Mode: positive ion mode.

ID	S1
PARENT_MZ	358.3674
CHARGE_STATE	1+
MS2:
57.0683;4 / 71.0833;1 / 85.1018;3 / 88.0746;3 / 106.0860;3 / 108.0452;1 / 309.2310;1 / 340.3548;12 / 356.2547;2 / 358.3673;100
The ion is C22H48NO2+. It comes off at 613 s.
Peak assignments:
  358.3673 precursor
  340.3548 C22H46NO+ (loss of H2O)
  85.1018 C6H13+

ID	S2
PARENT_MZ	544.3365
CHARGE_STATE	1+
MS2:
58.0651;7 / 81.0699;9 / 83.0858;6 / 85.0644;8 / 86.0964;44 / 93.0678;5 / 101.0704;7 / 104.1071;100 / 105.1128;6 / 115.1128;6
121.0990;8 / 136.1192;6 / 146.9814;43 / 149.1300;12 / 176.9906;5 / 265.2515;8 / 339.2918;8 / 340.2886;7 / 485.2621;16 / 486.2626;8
Level 3: C26H52NO7P | [M+Na]+ | LPC 18:1 or isomer. The chain is known only by its carbons and double bonds. It comes off at 580 s.
Peak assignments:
  485.2621 C23H43NaO7P+ (loss of C3H9N)
  146.9814 C2H5NaO4P+
  104.1071 C5H14NO+
  86.0964 C5H12N+
  83.0858 C6H11+
  81.0699 C6H9+

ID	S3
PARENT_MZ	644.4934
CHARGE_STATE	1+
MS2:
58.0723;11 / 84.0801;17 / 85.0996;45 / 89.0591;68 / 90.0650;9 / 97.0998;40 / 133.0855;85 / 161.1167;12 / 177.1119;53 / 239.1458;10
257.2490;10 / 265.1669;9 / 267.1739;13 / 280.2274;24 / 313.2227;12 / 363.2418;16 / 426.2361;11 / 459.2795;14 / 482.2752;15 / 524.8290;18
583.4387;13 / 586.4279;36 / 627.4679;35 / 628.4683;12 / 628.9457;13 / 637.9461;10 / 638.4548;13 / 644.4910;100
The ion is C32H70NO11+. It comes off at 648 s.
Peak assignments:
  644.4910 precursor
  627.4679 C32H67O11+ (loss of NH3)
  583.4387 C30H63O10+ (loss of C2H7NO)
  459.2795 C20H43O11+
  280.2274 C17H30NO2+
  267.1739 C19H23O+
  265.1669 C15H23NO3+•
  177.1119 C8H17O4+
  161.1167 C8H17O3+
  133.0855 C6H13O3+
  89.0591 C4H9O2+

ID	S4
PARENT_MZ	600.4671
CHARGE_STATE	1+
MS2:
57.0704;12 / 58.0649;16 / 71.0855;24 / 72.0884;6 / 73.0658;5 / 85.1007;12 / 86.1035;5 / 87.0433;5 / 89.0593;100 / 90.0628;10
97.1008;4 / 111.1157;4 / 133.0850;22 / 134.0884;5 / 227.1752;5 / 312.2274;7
The ion is C30H66NO10+. It comes off at 646 s.
Peak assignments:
  133.0850 C6H13O3+
  111.1157 C8H15+
  97.1008 C7H13+
  89.0593 C4H9O2+
  87.0433 C4H7O2+
  85.1007 C6H13+
  71.0855 C5H11+
  57.0704 C4H9+

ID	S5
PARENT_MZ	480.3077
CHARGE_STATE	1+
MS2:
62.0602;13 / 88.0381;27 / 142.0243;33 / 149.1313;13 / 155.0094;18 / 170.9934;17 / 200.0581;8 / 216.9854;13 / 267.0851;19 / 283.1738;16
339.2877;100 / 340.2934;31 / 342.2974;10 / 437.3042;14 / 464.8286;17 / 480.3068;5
lysophosphatidylethanolamine; LPE 18:1; C23H46NO7P; [M+H]+. Double-bond position and branching are not determined. It comes off at 572 s.
Peak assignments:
  480.3068 precursor
  437.3042 C22H46O6P+ (loss of HNCO)
  339.2877 C21H39O3+
  155.0094 C3H8O5P+
  149.1313 C11H17+
  62.0602 C2H8NO+

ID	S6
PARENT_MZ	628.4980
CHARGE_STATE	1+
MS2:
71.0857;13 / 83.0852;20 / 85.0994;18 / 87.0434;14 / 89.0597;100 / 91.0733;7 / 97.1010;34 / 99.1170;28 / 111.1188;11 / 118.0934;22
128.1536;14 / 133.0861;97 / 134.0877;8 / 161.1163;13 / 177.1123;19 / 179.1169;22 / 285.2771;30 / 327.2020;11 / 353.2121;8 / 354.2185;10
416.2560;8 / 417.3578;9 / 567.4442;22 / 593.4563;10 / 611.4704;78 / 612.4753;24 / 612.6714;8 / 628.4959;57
Ion C32H70NO10+, likely [M+NH4]+ of C32H66O10; structure open. Class: Organooxygen compounds. It comes off at 745 s.
Peak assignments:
  628.4959 precursor
  611.4704 C32H67O10+ (loss of NH3)
  567.4442 C30H63O9+ (loss of C2H7NO)
  327.2020 C14H31O8+
  285.2771 C18H37O2+
  177.1123 C8H17O4+
  161.1163 C8H17O3+
  133.0861 C6H13O3+
  99.1170 C7H15+
  97.1010 C7H13+
  89.0597 C4H9O2+
  87.0434 C4H7O2+
  83.0852 C6H11+
  71.0857 C5H11+
Candidates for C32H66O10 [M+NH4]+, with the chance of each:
  42% CCCCCCCCCCCCCCOCCOCCOCCOCCOCCOCCOCCOCCOCCO
  58% other

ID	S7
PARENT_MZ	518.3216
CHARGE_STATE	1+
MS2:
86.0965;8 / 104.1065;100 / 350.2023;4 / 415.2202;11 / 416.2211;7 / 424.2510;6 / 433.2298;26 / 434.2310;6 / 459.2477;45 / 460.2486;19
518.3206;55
C24H50NO7P, [M+Na]+: LPC 16:0 or an isomer (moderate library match). Branching and the place of the chain on the backbone are not determined. It comes off at 552 s.
Peak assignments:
  518.3206 precursor
  459.2477 C21H41NaO7P+ (loss of C3H9N)
  415.2202 C19H37NaO6P+
  104.1065 C5H14NO+
  86.0965 C5H12N+

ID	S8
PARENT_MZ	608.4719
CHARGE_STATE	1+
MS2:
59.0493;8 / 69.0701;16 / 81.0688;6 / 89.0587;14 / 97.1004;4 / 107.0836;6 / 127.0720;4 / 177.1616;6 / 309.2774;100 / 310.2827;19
Ion C32H66NO9+, likely [M+NH4]+ of C32H62O9; structure open. It comes off at 827 s.
Peak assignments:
  309.2774 C20H37O2+
  97.1004 C7H13+
  81.0688 C6H9+
  69.0701 C5H9+
  59.0493 C3H7O+
Candidates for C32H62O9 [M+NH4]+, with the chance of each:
  17% CCCCCCCCC=CCCCCCCCC(=O)OCCOCCOCCOCCOCCOCCOCCO (in silico)
  83% other

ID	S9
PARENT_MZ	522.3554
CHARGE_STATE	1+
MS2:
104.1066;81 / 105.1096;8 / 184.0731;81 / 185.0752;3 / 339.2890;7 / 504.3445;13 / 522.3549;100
LPC 18:1, C26H52NO7P, [M+H]+; lysophosphatidylcholine by its class-specific fragments. The chain is known only by its carbons and double bonds. It comes off at 576 s.
Peak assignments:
  522.3549 precursor
  504.3445 C26H51NO6P+ (loss of H2O)
  339.2890 C21H39O3+
  184.0731 C5H15NO4P+
  104.1066 C5H14NO+

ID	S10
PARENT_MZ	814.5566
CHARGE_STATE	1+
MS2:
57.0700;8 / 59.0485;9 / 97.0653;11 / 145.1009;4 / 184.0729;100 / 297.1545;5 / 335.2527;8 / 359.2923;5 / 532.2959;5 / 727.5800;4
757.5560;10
The ion is C44H81NO10P+. It comes off at 785 s.
Peak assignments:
  757.5560 C42H80NO8P+•
  359.2923 C24H39O2+
  184.0729 C5H15NO4P+
  145.1009 C11H13+
  97.0653 C6H9O+
  59.0485 C3H7O+
  57.0700 C4H9+
Candidates, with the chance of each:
  9% p-isopgf2-pc, CCCCCCCCCCCCCCCC(=O)OCC(COP(=O)([O-])OCC[N+](C)(C)C)OC(=O)CCCC=CCC1C(O)CC(O)C1C=CC(O)CCCCC as [M+H-H2O]+
  3% CCCCCCCCCCCCCCC=COCC(COP(=O)([O-])OCC[N+](C)(C)C)OC(=O)CCCC=CCC1C(O)CC(=O)C1C=CC(O)CCCCC as [M+H]+
  88% other

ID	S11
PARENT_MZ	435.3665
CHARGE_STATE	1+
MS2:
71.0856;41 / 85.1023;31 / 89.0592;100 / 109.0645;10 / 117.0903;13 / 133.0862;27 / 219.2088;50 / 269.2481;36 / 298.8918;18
Ion C24H51O6+, likely [M+H]+ of C24H50O6; structure open. It comes off at 766 s.
Peak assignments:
  117.0903 C6H13O2+
  109.0645 C7H9O+
  71.0856 C5H11+
Candidates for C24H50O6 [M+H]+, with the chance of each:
  49% CCCCCCCCCCCCCCOCCOCCOCCOCCOCCO
  51% other

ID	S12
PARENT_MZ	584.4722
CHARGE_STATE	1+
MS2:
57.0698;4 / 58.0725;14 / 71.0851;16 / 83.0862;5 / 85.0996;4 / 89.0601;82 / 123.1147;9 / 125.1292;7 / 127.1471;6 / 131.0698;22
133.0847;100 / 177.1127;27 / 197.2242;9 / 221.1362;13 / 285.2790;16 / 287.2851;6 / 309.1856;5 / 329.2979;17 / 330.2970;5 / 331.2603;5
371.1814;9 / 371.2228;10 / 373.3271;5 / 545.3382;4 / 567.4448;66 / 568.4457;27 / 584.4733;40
Ion C30H66NO9+, likely [M+NH4]+ of C30H62O9; structure open. Class: Organooxygen compounds. It comes off at 753 s.
Peak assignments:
  584.4733 precursor
  567.4448 C30H63O9+ (loss of NH3)
  285.2790 C18H37O2+
  177.1127 C8H17O4+
  133.0847 C6H13O3+
  131.0698 C6H11O3+
  127.1471 C9H19+
  89.0601 C4H9O2+
  83.0862 C6H11+
  71.0851 C5H11+
  57.0698 C4H9+
Candidates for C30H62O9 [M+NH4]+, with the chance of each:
  51% CCCCCCCCCCCCCCOCCOCCOCCOCCOCCOCCOCCOCCO
  49% other

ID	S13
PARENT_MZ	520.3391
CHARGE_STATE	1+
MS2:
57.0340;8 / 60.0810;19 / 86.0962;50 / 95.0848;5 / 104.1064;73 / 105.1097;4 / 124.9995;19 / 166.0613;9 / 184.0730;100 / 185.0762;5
Level 3: LPC 18:2 | C26H50NO7P | [M+H]+. Double-bond position and branching are not determined. It comes off at 531 s.
Peak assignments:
  184.0730 C5H15NO4P+
  124.9995 C2H6O4P+
  104.1064 C5H14NO+
  95.0848 C7H11+
  86.0962 C5H12N+
  60.0810 C3H10N+
  57.0340 C3H5O+

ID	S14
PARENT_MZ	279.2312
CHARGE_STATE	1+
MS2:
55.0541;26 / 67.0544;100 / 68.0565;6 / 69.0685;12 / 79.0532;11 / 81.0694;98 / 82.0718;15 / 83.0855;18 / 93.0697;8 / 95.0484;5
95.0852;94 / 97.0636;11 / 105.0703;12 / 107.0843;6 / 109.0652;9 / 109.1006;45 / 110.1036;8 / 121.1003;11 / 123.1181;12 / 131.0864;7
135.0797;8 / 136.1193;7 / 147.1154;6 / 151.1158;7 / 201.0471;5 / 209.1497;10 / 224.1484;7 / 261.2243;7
The ion is C18H31O2+. It comes off at 564 s.
Peak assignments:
  135.0797 C9H11O+
  121.1003 C9H13+
  109.1006 C8H13+
  109.0652 C7H9O+
  105.0703 C8H9+
  95.0852 C7H11+
  95.0484 C6H7O+
  93.0697 C7H9+
  83.0855 C6H11+
  81.0694 C6H9+
  79.0532 C6H7+
  67.0544 C5H7+
  55.0541 C4H7+

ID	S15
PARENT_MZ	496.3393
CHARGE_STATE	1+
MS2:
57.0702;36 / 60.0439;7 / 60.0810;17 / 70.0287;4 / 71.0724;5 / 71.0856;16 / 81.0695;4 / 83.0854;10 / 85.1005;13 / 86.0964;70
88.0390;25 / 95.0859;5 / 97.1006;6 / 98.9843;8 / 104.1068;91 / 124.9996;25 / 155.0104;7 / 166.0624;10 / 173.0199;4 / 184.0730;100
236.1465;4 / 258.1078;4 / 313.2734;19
Fragments are those of a lysophosphatidylcholine. Mass fits LPC 16:0, C24H50NO7P, as [M+H]+. It comes off at 553 s.
Peak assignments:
  313.2734 C19H37O3+
  184.0730 C5H15NO4P+
  173.0199 C3H10O6P+
  166.0624 C5H13NO3P+
  155.0104 C3H8O5P+
  124.9996 C2H6O4P+
  104.1068 C5H14NO+
  98.9843 H4O4P+
  97.1006 C7H13+
  95.0859 C7H11+
  88.0390 C3H6NO2+
  86.0964 C5H12N+
  85.1005 C6H13+
  83.0854 C6H11+
  81.0695 C6H9+
  71.0856 C5H11+
  70.0287 C3H4NO+
  60.0810 C3H10N+
  60.0439 C2H6NO+
  57.0702 C4H9+

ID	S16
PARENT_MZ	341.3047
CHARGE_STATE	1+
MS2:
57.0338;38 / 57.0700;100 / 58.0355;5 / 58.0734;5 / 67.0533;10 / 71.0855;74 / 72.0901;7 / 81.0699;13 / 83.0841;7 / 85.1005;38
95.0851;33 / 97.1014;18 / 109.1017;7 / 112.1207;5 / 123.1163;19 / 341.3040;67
The ion is C21H41O3+. Class: Glycerolipids. It comes off at 863 s.
Peak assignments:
  341.3040 precursor
  123.1163 C9H15+
  109.1017 C8H13+
  97.1014 C7H13+
  95.0851 C7H11+
  85.1005 C6H13+
  81.0699 C6H9+
  71.0855 C5H11+
  67.0533 C5H7+
  57.0700 C4H9+
  57.0338 C3H5O+

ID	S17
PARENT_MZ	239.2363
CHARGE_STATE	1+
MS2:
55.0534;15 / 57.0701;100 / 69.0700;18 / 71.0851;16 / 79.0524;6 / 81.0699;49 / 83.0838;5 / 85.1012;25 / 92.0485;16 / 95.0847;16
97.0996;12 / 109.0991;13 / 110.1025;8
The ion is C16H31O+. Class: Fatty Acyls. It comes off at 750 s.
Peak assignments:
  95.0847 C7H11+
  85.1012 C6H13+
  81.0699 C6H9+
  71.0851 C5H11+
  69.0700 C5H9+
  57.0701 C4H9+
  55.0534 C4H7+

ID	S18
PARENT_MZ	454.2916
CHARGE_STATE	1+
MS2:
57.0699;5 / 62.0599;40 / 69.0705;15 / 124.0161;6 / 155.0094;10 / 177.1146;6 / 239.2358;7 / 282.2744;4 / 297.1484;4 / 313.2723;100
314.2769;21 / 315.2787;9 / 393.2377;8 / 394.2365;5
Lipid: LPE 16:0 (C21H44NO7P, [M+H]+). Branching and the place of the chain on the backbone are not determined. It comes off at 544 s.
Peak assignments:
  394.2365 C18H37NO6P+ (loss of C3H8O)
  393.2377 C19H38O6P+ (loss of C2H7NO)
  313.2723 C19H37O3+
  239.2358 C16H31O+
  155.0094 C3H8O5P+
  124.0161 C2H7NO3P+
  69.0705 C5H9+
  62.0599 C2H8NO+
  57.0699 C4H9+

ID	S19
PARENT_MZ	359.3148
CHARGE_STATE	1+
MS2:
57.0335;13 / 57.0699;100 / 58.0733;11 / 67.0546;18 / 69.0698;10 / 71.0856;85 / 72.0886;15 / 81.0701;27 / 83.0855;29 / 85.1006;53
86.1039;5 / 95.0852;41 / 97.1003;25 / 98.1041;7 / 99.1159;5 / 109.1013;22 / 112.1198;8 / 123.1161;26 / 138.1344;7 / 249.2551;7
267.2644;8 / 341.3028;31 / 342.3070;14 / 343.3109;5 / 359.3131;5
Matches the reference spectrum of MG 18:0: C21H42O4, ion [M+H]+. The spectrum gives chain length, not branching or attachment site. It comes off at 851 s.
Peak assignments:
  359.3131 precursor
  341.3028 C21H41O3+ (loss of H2O)
  123.1161 C9H15+
  109.1013 C8H13+
  99.1159 C7H15+
  97.1003 C7H13+
  95.0852 C7H11+
  85.1006 C6H13+
  83.0855 C6H11+
  81.0701 C6H9+
  71.0856 C5H11+
  69.0698 C5H9+
  67.0546 C5H7+
  57.0699 C4H9+
  57.0335 C3H5O+

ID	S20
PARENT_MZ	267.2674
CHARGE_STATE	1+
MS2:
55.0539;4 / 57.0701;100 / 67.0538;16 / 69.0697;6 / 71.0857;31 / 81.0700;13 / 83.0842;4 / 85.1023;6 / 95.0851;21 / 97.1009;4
The ion is C18H35O+. Class: Fatty Acyls. It comes off at 853 s.
Peak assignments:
  97.1009 C7H13+
  95.0851 C7H11+
  81.0700 C6H9+
  71.0857 C5H11+
  69.0697 C5H9+
  67.0538 C5H7+
  57.0701 C4H9+
  55.0539 C4H7+

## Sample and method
The study covers: Tolypocladium inflatum, Tolypocladium geodes, Tolypocladium cylindrosporum, Tolypocladium tundrense
Acquired on: 6545 Q-TOF LC/MS
Preparation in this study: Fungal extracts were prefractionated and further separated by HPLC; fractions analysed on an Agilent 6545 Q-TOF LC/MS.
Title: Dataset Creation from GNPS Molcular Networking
